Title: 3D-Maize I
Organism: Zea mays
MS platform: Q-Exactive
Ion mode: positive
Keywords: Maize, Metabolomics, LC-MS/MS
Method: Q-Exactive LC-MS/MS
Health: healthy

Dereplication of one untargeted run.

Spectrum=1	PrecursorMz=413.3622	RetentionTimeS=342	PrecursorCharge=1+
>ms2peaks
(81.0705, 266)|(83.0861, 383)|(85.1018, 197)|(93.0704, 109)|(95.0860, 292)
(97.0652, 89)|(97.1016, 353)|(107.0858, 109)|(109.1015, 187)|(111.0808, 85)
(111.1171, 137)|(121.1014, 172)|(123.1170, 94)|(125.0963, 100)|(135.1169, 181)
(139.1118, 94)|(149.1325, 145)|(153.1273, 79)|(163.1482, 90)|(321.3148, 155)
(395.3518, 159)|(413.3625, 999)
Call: Ion formula C25H49O4+; adduct and structure open.

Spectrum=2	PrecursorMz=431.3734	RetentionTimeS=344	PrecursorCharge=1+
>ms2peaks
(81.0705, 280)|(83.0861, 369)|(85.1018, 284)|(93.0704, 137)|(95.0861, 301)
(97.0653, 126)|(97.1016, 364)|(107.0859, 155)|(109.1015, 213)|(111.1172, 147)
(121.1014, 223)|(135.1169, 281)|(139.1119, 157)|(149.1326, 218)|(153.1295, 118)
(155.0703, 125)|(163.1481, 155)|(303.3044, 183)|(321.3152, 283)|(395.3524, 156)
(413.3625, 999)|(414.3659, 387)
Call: Likely formula C25H50O5 ([M+H]+, ion C25H51O5+).

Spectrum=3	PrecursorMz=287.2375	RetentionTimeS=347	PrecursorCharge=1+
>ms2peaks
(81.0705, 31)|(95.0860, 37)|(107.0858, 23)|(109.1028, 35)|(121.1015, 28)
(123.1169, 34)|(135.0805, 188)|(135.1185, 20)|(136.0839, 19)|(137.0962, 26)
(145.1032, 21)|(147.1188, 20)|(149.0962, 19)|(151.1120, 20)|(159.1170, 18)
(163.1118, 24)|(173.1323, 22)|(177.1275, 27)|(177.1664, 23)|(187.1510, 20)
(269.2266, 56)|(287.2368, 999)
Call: Ion formula C20H31O+; adduct and structure open.

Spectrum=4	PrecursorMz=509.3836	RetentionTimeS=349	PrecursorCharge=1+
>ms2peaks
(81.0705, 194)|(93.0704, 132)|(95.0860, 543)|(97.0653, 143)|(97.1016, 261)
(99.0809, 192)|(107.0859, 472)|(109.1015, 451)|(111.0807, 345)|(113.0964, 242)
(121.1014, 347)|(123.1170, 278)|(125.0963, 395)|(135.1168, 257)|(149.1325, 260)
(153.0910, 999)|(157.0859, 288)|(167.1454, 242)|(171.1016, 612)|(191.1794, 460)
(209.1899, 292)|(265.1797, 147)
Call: Ion formula C30H53O6+; adduct and structure open.

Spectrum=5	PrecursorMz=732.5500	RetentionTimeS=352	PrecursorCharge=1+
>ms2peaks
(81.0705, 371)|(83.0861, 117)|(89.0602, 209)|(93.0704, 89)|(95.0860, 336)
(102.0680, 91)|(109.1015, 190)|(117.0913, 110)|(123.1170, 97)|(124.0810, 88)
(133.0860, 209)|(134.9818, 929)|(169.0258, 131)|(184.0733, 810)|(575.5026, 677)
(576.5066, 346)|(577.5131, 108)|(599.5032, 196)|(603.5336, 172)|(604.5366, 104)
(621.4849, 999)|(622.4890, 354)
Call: PC 32:1, C40H78NO8P, [M+H]+; phosphatidylcholine by its class-specific fragments.

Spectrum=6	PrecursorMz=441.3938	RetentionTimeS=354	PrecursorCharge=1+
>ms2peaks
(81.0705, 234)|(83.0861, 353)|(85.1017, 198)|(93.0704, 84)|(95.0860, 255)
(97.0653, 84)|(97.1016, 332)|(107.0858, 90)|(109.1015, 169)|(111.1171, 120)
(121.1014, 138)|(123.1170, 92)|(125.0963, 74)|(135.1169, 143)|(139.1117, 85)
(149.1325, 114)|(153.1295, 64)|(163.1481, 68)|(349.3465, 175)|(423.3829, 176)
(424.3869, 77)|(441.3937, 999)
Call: Ion formula C27H53O4+; adduct and structure open.

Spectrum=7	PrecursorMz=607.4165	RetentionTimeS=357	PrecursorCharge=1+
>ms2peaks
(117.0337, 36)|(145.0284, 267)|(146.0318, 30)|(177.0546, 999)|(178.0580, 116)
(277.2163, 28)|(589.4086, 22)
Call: Ion formula C35H59O8+; adduct and structure open. Likely class: Cinnamic acids and derivatives.

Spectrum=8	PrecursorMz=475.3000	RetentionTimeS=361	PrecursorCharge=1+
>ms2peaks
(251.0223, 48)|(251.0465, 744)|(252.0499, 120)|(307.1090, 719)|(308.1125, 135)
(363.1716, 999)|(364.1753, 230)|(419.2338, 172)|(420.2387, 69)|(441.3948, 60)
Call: Likely formula C28H43O4P ([M+H]+, ion C28H44O4P+). Likely class: Organic phosphoric acids and derivatives.
Possible structures for C28H43O4P [M+H]+ (probability): bis(2,4-ditert-butylphenyl) hydrogen phosphate, CC(C)(C)c1ccc(OP(=O)(O)Oc2ccc(C(C)(C)C)cc2C(C)(C)C)c(C(C)(C)C)c1: 0.30; bis(2,6-ditert-butylphenyl) hydrogen phosphate, CC(C)(C)c1cccc(C(C)(C)C)c1OP(=O)(O)Oc1c(C(C)(C)C)cccc1C(C)(C)C: 0.07; CC(C)(C)CC(C)(C)c1ccc(OP(=O)(O)Oc2ccc(C(C)(C)CC(C)(C)C)cc2)cc1: 0.04; bis(3,5-ditert-butylphenyl) hydrogen phosphate, CC(C)(C)c1cc(OP(=O)(O)Oc2cc(C(C)(C)C)cc(C(C)(C)C)c2)cc(C(C)(C)C)c1: 0.03; none of these: 0.56

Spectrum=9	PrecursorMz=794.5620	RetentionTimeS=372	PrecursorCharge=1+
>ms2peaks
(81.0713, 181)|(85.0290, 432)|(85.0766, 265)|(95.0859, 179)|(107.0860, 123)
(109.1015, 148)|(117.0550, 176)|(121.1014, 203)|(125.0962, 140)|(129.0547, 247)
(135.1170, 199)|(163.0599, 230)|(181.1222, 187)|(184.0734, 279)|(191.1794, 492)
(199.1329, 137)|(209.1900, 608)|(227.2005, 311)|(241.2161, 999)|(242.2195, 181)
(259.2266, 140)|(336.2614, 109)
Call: Likely formula C41H76O13 ([M+NH4]+, ion C41H80NO13+).

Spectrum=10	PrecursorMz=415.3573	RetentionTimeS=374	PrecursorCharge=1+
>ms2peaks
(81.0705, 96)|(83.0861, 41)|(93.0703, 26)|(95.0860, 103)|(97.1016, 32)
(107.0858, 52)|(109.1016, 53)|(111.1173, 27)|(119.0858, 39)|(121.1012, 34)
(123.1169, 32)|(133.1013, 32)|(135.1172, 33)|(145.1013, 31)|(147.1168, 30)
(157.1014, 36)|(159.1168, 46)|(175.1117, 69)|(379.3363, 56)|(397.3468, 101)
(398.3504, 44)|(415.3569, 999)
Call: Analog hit: cholestan-6-oxo-3,5-diol (LMST01010126) | CC(C)CCCC(C)C1CCC2C3CC(=O)C4(O)CC(O)CCC4(C)C3CCC12C | [M+H-H2O]+ | delta +14.0157 | +CH2. Ion formula C28H47O2+. Probably one more CH2 (methylated form or homolog); the site is not known. The link is tentative.

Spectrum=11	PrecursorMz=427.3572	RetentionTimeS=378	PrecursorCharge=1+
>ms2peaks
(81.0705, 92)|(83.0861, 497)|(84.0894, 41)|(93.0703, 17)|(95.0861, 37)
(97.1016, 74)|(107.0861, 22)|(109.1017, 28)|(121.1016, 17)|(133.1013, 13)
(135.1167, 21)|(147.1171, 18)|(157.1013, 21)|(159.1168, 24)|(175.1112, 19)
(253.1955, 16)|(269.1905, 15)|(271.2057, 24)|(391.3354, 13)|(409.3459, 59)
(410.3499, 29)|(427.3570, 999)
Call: Ion formula C29H47O2+; adduct and structure open. Likely class: Steroids and steroid derivatives.

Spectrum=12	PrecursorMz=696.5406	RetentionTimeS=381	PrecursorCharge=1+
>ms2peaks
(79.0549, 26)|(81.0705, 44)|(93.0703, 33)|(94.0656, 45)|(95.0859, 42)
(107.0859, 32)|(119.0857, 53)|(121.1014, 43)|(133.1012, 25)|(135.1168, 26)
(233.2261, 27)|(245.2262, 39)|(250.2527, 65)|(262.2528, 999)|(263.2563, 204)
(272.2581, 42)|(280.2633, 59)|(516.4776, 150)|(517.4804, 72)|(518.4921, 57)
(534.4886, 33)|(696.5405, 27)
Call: Ion formula C40H74NO8+; adduct and structure open.

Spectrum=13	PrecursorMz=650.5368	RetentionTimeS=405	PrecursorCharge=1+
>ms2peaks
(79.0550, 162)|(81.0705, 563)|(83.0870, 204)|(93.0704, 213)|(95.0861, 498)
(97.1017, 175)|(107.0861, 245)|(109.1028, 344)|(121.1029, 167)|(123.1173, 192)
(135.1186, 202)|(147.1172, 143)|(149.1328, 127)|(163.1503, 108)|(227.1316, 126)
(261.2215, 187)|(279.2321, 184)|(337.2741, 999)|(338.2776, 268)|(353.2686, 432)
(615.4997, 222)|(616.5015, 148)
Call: Likely formula C39H68O6 ([M+NH4]+, ion C39H72NO6+). Likely class: Glycerolipids.

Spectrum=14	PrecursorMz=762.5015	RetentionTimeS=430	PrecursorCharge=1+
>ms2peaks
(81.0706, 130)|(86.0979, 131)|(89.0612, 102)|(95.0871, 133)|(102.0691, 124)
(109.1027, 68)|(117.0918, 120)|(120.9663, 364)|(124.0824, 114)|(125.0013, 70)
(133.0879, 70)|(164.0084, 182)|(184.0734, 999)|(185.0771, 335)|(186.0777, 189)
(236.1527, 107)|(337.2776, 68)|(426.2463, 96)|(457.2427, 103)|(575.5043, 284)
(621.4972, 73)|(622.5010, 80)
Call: Ion formula C41H74NNaO8P+; adduct and structure open. Likely class: Glycerophospholipids. This ion alone may not settle the call.

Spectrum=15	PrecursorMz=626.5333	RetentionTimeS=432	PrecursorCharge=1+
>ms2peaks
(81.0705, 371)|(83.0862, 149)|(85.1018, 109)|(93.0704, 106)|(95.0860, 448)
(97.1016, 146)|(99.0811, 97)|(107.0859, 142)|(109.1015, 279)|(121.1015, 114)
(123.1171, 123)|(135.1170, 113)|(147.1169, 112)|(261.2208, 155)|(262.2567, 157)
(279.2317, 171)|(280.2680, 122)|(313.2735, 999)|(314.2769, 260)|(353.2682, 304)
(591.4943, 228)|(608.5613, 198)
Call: Ion formula probably C37H72NO6+.

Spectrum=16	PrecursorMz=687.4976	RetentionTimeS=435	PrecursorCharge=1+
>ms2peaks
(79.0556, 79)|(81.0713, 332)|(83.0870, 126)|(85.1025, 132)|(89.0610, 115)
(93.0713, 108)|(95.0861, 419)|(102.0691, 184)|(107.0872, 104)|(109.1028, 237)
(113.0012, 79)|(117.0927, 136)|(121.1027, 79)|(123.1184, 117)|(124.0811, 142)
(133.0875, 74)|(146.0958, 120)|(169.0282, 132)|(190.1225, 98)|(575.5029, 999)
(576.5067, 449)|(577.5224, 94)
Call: Ion formula C38H72O8P+; adduct and structure open. This ion alone may not settle the call.

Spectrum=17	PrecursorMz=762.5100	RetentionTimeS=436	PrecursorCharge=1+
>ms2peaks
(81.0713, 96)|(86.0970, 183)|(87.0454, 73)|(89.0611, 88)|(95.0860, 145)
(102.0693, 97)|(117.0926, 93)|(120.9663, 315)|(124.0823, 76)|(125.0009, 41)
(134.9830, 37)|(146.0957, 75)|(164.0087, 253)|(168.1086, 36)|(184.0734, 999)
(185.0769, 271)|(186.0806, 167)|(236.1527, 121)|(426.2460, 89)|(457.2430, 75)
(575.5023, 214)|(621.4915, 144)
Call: Formula only (level 4): ion C43H73NO8P+; adduct uncertain.

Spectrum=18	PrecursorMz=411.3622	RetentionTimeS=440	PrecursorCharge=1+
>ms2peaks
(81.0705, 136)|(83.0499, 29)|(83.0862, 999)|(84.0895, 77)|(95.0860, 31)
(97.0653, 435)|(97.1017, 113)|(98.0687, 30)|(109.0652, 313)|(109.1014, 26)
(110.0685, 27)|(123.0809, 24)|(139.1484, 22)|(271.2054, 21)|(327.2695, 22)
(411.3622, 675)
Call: Likely formula C29H46O ([M+H]+, ion C29H47O+).
Possible structures for C29H46O [M+H]+ (probability): Stigmasta-4,22-dien-3-one, CCC(C=CC(C)C1CCC2C3CCC4=CC(=O)CCC4(C)C3CCC12C)C(C)C: 0.49; C=C(C)C(C)(C)CCC(C)C1CCC2C3CCC4=CC(=O)CCC4(C)C3CCC12C: 0.04; CCC(=CCC(C)C)C(C)C1CCC2C3CCC4=CC(=O)CCC4(C)C3CCC12C: 0.04; none of these: 0.43

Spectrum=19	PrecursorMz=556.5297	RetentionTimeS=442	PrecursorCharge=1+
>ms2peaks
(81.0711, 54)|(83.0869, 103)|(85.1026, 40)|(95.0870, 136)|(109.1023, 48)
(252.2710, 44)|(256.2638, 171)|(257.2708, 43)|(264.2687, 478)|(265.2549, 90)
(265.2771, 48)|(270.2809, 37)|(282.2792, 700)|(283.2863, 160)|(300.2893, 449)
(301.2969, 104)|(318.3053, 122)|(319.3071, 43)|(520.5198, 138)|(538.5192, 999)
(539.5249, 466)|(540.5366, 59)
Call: Ion formula C34H70NO4+; adduct and structure open.

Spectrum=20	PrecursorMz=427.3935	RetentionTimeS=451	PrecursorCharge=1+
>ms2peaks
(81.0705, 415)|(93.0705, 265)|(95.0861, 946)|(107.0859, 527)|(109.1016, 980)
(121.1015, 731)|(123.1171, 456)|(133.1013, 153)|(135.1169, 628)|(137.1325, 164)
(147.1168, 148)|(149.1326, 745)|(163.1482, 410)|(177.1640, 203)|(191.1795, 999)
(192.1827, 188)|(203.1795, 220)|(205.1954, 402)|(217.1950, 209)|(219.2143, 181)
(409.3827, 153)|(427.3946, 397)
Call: Likely formula C30H50O ([M+H]+, ion C30H51O+). Likely class: Prenol lipids.
Possible structures for C30H50O [M+H]+ (probability): Friedelin, CC1C(=O)CCC2C1(C)CCC1C2(C)CCC2(C)C3CC(C)(C)CCC3(C)CCC12C: 0.48; Germanicol, CC1(C)C=C2C3CCC4C5(C)CCC(O)C(C)(C)C5CCC4(C)C3(C)CCC2(C)CC1: 0.08; CC1C(=O)CCC2C1(C)CCC1(C)C3(C)CCC4(C)CCC(C)(C)CC4C3CCC21C: 0.05; CC1CC(C)(C)CC2C1CCC1(C)C3CCC4(C)C(C)C(=O)CCC4C3(C)CCC21C: 0.03; none of these: 0.36

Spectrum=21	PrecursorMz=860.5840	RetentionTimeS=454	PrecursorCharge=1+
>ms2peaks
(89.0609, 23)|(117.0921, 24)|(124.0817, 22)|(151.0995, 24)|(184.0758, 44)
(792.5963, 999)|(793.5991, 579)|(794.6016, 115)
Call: No annotation.

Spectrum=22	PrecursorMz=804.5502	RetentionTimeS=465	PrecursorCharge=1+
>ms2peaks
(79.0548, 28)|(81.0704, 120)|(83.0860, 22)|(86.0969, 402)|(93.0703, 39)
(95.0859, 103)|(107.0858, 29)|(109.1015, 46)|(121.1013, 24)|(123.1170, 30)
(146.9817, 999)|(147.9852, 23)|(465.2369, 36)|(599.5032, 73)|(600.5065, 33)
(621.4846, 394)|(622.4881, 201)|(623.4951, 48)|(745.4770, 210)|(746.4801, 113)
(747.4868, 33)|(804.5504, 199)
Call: Ion formula C44H80NNaO8P+; adduct and structure open. Likely class: Glycerophospholipids.

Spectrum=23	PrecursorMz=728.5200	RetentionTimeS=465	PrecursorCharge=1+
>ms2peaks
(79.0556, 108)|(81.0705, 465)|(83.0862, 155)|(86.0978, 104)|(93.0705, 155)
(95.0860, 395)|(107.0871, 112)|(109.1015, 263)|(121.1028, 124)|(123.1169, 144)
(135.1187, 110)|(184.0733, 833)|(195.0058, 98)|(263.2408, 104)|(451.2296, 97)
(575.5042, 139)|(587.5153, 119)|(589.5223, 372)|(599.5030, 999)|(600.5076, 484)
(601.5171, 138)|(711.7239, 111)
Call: Ion formula probably C40H75NO8P+.
